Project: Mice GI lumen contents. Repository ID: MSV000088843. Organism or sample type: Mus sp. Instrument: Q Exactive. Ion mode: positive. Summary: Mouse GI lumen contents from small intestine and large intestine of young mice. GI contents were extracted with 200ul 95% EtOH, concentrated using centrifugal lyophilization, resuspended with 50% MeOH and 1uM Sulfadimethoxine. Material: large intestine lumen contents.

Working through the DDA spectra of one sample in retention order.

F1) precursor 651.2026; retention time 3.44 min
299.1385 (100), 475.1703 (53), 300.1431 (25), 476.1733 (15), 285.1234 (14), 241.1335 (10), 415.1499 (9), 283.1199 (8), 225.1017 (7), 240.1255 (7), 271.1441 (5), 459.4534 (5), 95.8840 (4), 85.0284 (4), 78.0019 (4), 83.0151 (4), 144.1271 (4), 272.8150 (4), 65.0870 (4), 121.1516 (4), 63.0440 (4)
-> Unknown.

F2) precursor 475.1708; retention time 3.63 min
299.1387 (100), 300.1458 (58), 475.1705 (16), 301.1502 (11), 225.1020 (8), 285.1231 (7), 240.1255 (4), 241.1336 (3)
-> No annotation.
